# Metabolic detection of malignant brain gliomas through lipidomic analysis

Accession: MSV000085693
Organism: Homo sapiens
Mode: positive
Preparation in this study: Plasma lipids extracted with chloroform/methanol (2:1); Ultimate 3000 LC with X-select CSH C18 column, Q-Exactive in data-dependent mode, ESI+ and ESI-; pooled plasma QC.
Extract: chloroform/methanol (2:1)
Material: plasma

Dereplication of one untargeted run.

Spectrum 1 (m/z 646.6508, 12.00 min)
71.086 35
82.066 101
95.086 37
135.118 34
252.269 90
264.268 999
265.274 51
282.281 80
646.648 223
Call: Fragments are those of a ceramide. Mass fits Cer 18:1;O2/25:0, C43H85NO3, as [M+H-H2O]+.
Fragment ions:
82.066 C5H8N+
252.269 C17H34N+
264.268 C18H34N+
282.281 C18H36NO+
646.648 C43H84NO2+ precursor

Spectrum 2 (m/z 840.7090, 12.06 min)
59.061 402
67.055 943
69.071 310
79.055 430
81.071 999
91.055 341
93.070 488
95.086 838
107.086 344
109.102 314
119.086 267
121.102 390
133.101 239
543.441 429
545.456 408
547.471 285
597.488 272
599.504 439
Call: Level 3: TG 50:6 | C53H90O6 | [M+NH4]+.
Fragment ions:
67.055 C5H7+
69.071 C5H9+
79.055 C6H7+
81.071 C6H9+
91.055 C7H7+
93.070 C7H9+
95.086 C7H11+
107.086 C8H11+
109.102 C8H13+
119.086 C9H11+
121.102 C9H13+
133.101 C10H13+
543.441 C35H59O4+
545.456 C35H61O4+
547.471 C35H63O4+
597.488 C39H65O4+
599.504 C39H67O4+

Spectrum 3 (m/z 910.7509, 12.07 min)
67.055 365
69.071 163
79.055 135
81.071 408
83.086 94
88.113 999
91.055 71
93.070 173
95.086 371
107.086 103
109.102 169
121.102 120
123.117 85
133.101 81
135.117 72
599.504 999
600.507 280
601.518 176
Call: Composition C57H100NO7+; not identified further. Estimated probability 0.90.
Fragment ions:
67.055 C5H7+
69.071 C5H9+
79.055 C6H7+
81.071 C6H9+
83.086 C6H11+
91.055 C7H7+
93.070 C7H9+
95.086 C7H11+
107.086 C8H11+
109.102 C8H13+
121.102 C9H13+
123.117 C9H15+
133.101 C10H13+
135.117 C10H15+
599.504 C39H67O4+
601.518 C39H69O4+

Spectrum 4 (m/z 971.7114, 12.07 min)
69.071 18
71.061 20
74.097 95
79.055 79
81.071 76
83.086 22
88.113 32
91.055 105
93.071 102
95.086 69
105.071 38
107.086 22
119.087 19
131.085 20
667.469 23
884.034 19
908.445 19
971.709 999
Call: Ion formula probably C63H96NaO6+.
Fragment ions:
69.071 C5H9+
79.055 C6H7+
81.071 C6H9+
83.086 C6H11+
91.055 C7H7+
93.071 C7H9+
95.086 C7H11+
105.071 C8H9+
107.086 C8H11+
119.087 C9H11+
131.085 C10H11+
667.469 C43H64NaO4+
971.709 C63H96NaO6+ precursor

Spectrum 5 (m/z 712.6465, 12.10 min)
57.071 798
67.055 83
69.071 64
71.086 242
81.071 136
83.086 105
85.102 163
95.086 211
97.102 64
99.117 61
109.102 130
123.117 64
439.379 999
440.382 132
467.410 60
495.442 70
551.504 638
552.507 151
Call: Lipid: TG 40:0 (C43H82O6, [M+NH4]+).
Fragment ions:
57.071 C4H9+
67.055 C5H7+
69.071 C5H9+
71.086 C5H11+
81.071 C6H9+
83.086 C6H11+
85.102 C6H13+
95.086 C7H11+
97.102 C7H13+
99.117 C7H15+
109.102 C8H13+
123.117 C9H15+
439.379 C27H51O4+
467.410 C29H55O4+
495.442 C31H59O4+
551.504 C35H67O4+

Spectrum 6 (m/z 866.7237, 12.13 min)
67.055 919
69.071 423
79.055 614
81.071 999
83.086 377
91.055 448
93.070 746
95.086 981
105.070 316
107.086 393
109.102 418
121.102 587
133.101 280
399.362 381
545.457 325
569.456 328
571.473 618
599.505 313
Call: Lipid: TG 52:7 (C55H92O6, [M+NH4]+).
Fragment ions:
67.055 C5H7+
69.071 C5H9+
79.055 C6H7+
81.071 C6H9+
83.086 C6H11+
91.055 C7H7+
93.070 C7H9+
95.086 C7H11+
105.070 C8H9+
107.086 C8H11+
109.102 C8H13+
121.102 C9H13+
133.101 C10H13+
399.362 C28H47O+
545.457 C35H61O4+
569.456 C37H61O4+
571.473 C37H63O4+
599.505 C39H67O4+

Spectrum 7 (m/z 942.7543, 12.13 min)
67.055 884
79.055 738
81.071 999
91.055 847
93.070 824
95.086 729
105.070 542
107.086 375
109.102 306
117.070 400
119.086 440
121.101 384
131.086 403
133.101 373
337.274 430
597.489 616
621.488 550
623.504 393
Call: triacylglycerol; TG 58:11; C61H96O6; [M+NH4]+.
Fragment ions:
67.055 C5H7+
79.055 C6H7+
81.071 C6H9+
91.055 C7H7+
93.070 C7H9+
95.086 C7H11+
105.070 C8H9+
107.086 C8H11+
109.102 C8H13+
117.070 C9H9+
119.086 C9H11+
121.101 C9H13+
131.086 C10H11+
133.101 C10H13+
337.274 C21H37O3+
597.489 C39H65O4+
621.488 C41H65O4+
623.504 C41H67O4+

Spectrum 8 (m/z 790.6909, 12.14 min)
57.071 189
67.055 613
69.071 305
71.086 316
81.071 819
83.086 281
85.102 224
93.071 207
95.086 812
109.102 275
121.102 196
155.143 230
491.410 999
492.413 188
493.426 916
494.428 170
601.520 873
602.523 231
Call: [M+NH4]+ of TG 46:3, C49H88O6 (rule-based lipid annotation).
Fragment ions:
57.071 C4H9+
67.055 C5H7+
69.071 C5H9+
71.086 C5H11+
81.071 C6H9+
83.086 C6H11+
85.102 C6H13+
93.071 C7H9+
95.086 C7H11+
109.102 C8H13+
121.102 C9H13+
155.143 C10H19O+
491.410 C31H55O4+
493.426 C31H57O4+
601.520 C39H69O4+

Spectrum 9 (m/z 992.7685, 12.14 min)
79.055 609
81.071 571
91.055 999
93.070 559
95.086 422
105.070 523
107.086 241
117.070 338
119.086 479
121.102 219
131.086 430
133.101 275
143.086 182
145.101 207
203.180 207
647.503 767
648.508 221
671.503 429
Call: Lipid: TG 62:14 (C65H98O6, [M+NH4]+). Sum composition; the individual chains are not resolved.
Fragment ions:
79.055 C6H7+
81.071 C6H9+
91.055 C7H7+
93.070 C7H9+
95.086 C7H11+
105.070 C8H9+
107.086 C8H11+
117.070 C9H9+
119.086 C9H11+
121.102 C9H13+
131.086 C10H11+
133.101 C10H13+
143.086 C11H11+
145.101 C11H13+
203.180 C15H23+
647.503 C43H67O4+
671.503 C45H67O4+

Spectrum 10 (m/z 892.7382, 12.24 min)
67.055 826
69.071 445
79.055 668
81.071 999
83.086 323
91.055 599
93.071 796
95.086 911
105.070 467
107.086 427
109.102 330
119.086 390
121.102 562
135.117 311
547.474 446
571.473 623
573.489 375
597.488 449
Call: Composition C57H98NO6+; not identified further. Class: Glycerolipids. Estimated probability 1.00.
Fragment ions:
67.055 C5H7+
69.071 C5H9+
79.055 C6H7+
81.071 C6H9+
83.086 C6H11+
91.055 C7H7+
93.071 C7H9+
95.086 C7H11+
105.070 C8H9+
107.086 C8H11+
109.102 C8H13+
119.086 C9H11+
121.102 C9H13+
135.117 C10H15+
547.474 C35H63O4+
571.473 C37H63O4+
573.489 C37H65O4+
597.488 C39H65O4+

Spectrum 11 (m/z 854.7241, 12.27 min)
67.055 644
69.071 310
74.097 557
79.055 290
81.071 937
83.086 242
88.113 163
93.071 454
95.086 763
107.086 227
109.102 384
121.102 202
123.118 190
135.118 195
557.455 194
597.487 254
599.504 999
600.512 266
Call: Composition C54H96NO6+; not identified further. Class: Glycerolipids. Estimated probability 0.98.
Fragment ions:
67.055 C5H7+
69.071 C5H9+
79.055 C6H7+
81.071 C6H9+
83.086 C6H11+
93.071 C7H9+
95.086 C7H11+
107.086 C8H11+
109.102 C8H13+
121.102 C9H13+
123.118 C9H15+
135.118 C10H15+
597.487 C39H65O4+
599.504 C39H67O4+
600.512 C39H68O4+•

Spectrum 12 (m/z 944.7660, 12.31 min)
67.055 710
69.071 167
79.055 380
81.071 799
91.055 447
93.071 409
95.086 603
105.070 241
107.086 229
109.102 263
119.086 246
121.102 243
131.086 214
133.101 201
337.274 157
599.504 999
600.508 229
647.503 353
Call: [M+NH4]+ of TG 58:10, C61H98O6 (rule-based lipid annotation).
Fragment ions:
67.055 C5H7+
69.071 C5H9+
79.055 C6H7+
81.071 C6H9+
91.055 C7H7+
93.071 C7H9+
95.086 C7H11+
105.070 C8H9+
107.086 C8H11+
109.102 C8H13+
119.086 C9H11+
121.102 C9H13+
131.086 C10H11+
133.101 C10H13+
337.274 C21H37O3+
599.504 C39H67O4+
647.503 C43H67O4+

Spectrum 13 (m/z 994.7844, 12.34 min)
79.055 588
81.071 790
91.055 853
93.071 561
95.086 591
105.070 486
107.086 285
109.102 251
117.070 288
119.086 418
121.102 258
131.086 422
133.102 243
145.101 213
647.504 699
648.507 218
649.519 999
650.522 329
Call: Composition C65H104NO6+; not identified further. Class: Glycerolipids. Estimated probability 1.00.
Fragment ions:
79.055 C6H7+
81.071 C6H9+
91.055 C7H7+
93.071 C7H9+
95.086 C7H11+
105.070 C8H9+
107.086 C8H11+
109.102 C8H13+
117.070 C9H9+
119.086 C9H11+
121.102 C9H13+
131.086 C10H11+
133.102 C10H13+
145.101 C11H13+
647.504 C43H67O4+
649.519 C43H69O4+

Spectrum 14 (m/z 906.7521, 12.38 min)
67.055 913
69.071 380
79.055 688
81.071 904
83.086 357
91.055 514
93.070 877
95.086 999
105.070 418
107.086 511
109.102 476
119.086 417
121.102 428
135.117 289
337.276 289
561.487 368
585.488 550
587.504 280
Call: Composition C58H100NO6+; not identified further. Class: Glycerolipids. Estimated probability 0.99.
Fragment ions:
67.055 C5H7+
69.071 C5H9+
79.055 C6H7+
81.071 C6H9+
83.086 C6H11+
91.055 C7H7+
93.070 C7H9+
95.086 C7H11+
105.070 C8H9+
107.086 C8H11+
109.102 C8H13+
119.086 C9H11+
121.102 C9H13+
135.117 C10H15+
337.276 C21H37O3+
561.487 C36H65O4+
585.488 C38H65O4+
587.504 C38H67O4+

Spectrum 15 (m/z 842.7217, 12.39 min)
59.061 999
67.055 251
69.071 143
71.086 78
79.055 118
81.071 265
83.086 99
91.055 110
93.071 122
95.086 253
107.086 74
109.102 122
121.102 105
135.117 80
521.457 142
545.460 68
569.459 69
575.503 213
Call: Lipid: TG 50:5 (C53H92O6, [M+NH4]+).
Fragment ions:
67.055 C5H7+
69.071 C5H9+
71.086 C5H11+
79.055 C6H7+
81.071 C6H9+
83.086 C6H11+
91.055 C7H7+
93.071 C7H9+
95.086 C7H11+
107.086 C8H11+
109.102 C8H13+
121.102 C9H13+
135.117 C10H15+
521.457 C33H61O4+
545.460 C35H61O4+
569.459 C37H61O4+
575.503 C37H67O4+

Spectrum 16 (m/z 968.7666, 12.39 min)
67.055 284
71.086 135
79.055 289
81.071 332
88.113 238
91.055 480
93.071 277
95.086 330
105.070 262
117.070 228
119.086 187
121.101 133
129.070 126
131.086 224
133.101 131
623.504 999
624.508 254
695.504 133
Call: Composition C63H102NO6+; not identified further. Class: Glycerolipids. Estimated probability 1.00.
Fragment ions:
67.055 C5H7+
71.086 C5H11+
79.055 C6H7+
81.071 C6H9+
91.055 C7H7+
93.071 C7H9+
95.086 C7H11+
105.070 C8H9+
117.070 C9H9+
119.086 C9H11+
121.101 C9H13+
129.070 C10H9+
131.086 C10H11+
133.101 C10H13+
623.504 C41H67O4+
695.504 C47H67O4+

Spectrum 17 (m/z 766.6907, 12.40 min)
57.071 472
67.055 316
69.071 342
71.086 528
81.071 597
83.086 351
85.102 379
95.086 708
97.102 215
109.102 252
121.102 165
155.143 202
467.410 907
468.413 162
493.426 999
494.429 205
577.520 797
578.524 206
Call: triacylglycerol; TG 44:1; C47H88O6; [M+NH4]+.
Fragment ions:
57.071 C4H9+
67.055 C5H7+
69.071 C5H9+
71.086 C5H11+
81.071 C6H9+
83.086 C6H11+
85.102 C6H13+
95.086 C7H11+
97.102 C7H13+
109.102 C8H13+
121.102 C9H13+
155.143 C10H19O+
467.410 C29H55O4+
493.426 C31H57O4+
577.520 C37H69O4+

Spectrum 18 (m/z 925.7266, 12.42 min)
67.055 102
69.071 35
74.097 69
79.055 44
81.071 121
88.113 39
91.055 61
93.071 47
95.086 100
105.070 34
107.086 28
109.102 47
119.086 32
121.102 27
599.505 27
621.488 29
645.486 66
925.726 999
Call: Ion formula probably C59H98NaO6+.
Fragment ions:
67.055 C5H7+
69.071 C5H9+
79.055 C6H7+
81.071 C6H9+
91.055 C7H7+
93.071 C7H9+
95.086 C7H11+
105.070 C8H9+
107.086 C8H11+
109.102 C8H13+
119.086 C9H11+
121.102 C9H13+
645.486 C41H66NaO4+
925.726 C59H98NaO6+ precursor

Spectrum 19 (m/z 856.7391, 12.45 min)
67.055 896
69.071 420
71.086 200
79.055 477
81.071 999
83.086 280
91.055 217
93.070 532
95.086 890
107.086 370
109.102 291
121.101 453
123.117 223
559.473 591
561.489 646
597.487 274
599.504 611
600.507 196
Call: Composition C54H98NO6+; not identified further. Class: Glycerolipids. Estimated probability 1.00.
Fragment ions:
67.055 C5H7+
69.071 C5H9+
71.086 C5H11+
79.055 C6H7+
81.071 C6H9+
83.086 C6H11+
91.055 C7H7+
93.070 C7H9+
95.086 C7H11+
107.086 C8H11+
109.102 C8H13+
121.101 C9H13+
123.117 C9H15+
559.473 C36H63O4+
561.489 C36H65O4+
597.487 C39H65O4+
599.504 C39H67O4+

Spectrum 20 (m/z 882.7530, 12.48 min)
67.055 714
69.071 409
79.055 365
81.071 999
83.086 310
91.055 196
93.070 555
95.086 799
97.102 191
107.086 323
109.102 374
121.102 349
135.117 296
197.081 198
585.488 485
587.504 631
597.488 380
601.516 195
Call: Lipid: TG 53:6 (C56H96O6, [M+NH4]+).
Fragment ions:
67.055 C5H7+
69.071 C5H9+
79.055 C6H7+
81.071 C6H9+
83.086 C6H11+
91.055 C7H7+
93.070 C7H9+
95.086 C7H11+
97.102 C7H13+
107.086 C8H11+
109.102 C8H13+
121.102 C9H13+
135.117 C10H15+
197.081 C10H13O4+
585.488 C38H65O4+
587.504 C38H67O4+
597.488 C39H65O4+

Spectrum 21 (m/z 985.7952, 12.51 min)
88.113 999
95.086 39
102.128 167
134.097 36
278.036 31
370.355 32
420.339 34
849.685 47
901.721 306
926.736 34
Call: Composition C63H105N2O6+; not identified further. This ion alone may not settle the call. Estimated probability 0.93.
Fragment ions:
88.113 C5H14N+
102.128 C6H16N+
901.721 C61H93N2O3+ (C2H12O3 lost)

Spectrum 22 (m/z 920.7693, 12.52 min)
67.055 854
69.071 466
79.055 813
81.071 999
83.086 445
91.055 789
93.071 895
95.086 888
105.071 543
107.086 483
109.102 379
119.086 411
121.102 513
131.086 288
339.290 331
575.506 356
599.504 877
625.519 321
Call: [M+NH4]+ of TG 56:8, C59H98O6 (rule-based lipid annotation).
Fragment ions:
67.055 C5H7+
69.071 C5H9+
79.055 C6H7+
81.071 C6H9+
83.086 C6H11+
91.055 C7H7+
93.071 C7H9+
95.086 C7H11+
105.071 C8H9+
107.086 C8H11+
109.102 C8H13+
119.086 C9H11+
121.102 C9H13+
131.086 C10H11+
339.290 C21H39O3+
575.506 C37H67O4+
599.504 C39H67O4+
625.519 C41H69O4+

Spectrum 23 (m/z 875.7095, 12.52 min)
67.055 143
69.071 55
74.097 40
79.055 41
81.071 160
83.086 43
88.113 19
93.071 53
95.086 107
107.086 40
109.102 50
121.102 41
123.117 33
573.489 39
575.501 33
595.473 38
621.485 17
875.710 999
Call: Likely formula C55H96O6 ([M+Na]+, ion C55H96NaO6+). Class: Glycerolipids. Estimated probability 0.90.
Fragment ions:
67.055 C5H7+
69.071 C5H9+
79.055 C6H7+
81.071 C6H9+
83.086 C6H11+
93.071 C7H9+
95.086 C7H11+
107.086 C8H11+
109.102 C8H13+
121.102 C9H13+
123.117 C9H15+
575.501 C35H68NaO4+
621.485 C39H66NaO4+
875.710 C55H96NaO6+ precursor

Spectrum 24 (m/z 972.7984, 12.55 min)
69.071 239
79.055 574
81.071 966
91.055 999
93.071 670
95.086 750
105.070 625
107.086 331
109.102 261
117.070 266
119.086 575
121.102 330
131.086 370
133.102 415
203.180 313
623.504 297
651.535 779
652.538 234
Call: Level 3: TG 60:10 | C63H102O6 | [M+NH4]+. Only the total of carbons and double bonds is known.
Fragment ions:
69.071 C5H9+
79.055 C6H7+
81.071 C6H9+
91.055 C7H7+
93.071 C7H9+
95.086 C7H11+
105.070 C8H9+
107.086 C8H11+
109.102 C8H13+
117.070 C9H9+
119.086 C9H11+
121.102 C9H13+
131.086 C10H11+
133.102 C10H13+
203.180 C15H23+
623.504 C41H67O4+
651.535 C43H71O4+

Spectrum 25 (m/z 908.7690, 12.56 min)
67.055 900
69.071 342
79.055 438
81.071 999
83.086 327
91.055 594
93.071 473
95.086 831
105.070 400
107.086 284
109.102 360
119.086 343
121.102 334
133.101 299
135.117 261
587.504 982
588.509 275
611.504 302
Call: Level 3: TG 55:7 | C58H98O6 | [M+NH4]+.
Fragment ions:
67.055 C5H7+
69.071 C5H9+
79.055 C6H7+
81.071 C6H9+
83.086 C6H11+
91.055 C7H7+
93.071 C7H9+
95.086 C7H11+
105.070 C8H9+
107.086 C8H11+
109.102 C8H13+
119.086 C9H11+
121.102 C9H13+
133.101 C10H13+
135.117 C10H15+
587.504 C38H67O4+
611.504 C40H67O4+

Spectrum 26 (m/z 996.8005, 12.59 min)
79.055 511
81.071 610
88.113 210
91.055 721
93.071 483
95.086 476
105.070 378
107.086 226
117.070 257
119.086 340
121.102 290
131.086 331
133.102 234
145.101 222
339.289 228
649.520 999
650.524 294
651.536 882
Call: Composition C65H106NO6+; not identified further. Class: Glycerolipids. Estimated probability 1.00.
Fragment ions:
79.055 C6H7+
81.071 C6H9+
91.055 C7H7+
93.071 C7H9+
95.086 C7H11+
105.070 C8H9+
107.086 C8H11+
117.070 C9H9+
119.086 C9H11+
121.102 C9H13+
131.086 C10H11+
133.102 C10H13+
145.101 C11H13+
339.289 C21H39O3+
649.520 C43H69O4+
651.536 C43H71O4+

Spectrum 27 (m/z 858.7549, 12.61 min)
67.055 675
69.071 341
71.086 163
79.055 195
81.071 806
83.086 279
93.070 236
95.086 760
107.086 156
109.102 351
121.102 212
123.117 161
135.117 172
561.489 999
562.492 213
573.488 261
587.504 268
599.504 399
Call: triacylglycerol; TG 51:4; C54H96O6; [M+NH4]+.
Fragment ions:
67.055 C5H7+
69.071 C5H9+
71.086 C5H11+
79.055 C6H7+
81.071 C6H9+
83.086 C6H11+
93.070 C7H9+
95.086 C7H11+
107.086 C8H11+
109.102 C8H13+
121.102 C9H13+
123.117 C9H15+
135.117 C10H15+
561.489 C36H65O4+
573.488 C37H65O4+
587.504 C38H67O4+
599.504 C39H67O4+

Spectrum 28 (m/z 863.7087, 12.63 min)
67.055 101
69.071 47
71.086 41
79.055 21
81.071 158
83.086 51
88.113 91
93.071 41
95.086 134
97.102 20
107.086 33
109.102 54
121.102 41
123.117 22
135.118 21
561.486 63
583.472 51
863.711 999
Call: Ion formula probably C54H96NaO6+.
Fragment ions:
67.055 C5H7+
69.071 C5H9+
71.086 C5H11+
79.055 C6H7+
81.071 C6H9+
83.086 C6H11+
93.071 C7H9+
95.086 C7H11+
97.102 C7H13+
107.086 C8H11+
109.102 C8H13+
121.102 C9H13+
123.117 C9H15+
135.118 C10H15+
561.486 C34H66NaO4+
863.711 C54H96NaO6+ precursor

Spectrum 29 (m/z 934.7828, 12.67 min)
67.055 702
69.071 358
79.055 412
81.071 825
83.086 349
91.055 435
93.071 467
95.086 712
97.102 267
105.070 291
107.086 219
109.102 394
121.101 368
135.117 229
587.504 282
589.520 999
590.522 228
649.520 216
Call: Composition C60H104NO6+; not identified further. Estimated probability 0.98.
Fragment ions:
67.055 C5H7+
69.071 C5H9+
79.055 C6H7+
81.071 C6H9+
83.086 C6H11+
91.055 C7H7+
93.071 C7H9+
95.086 C7H11+
97.102 C7H13+
105.070 C8H9+
107.086 C8H11+
109.102 C8H13+
121.101 C9H13+
135.117 C10H15+
587.504 C38H67O4+
589.520 C38H69O4+
649.520 C43H69O4+
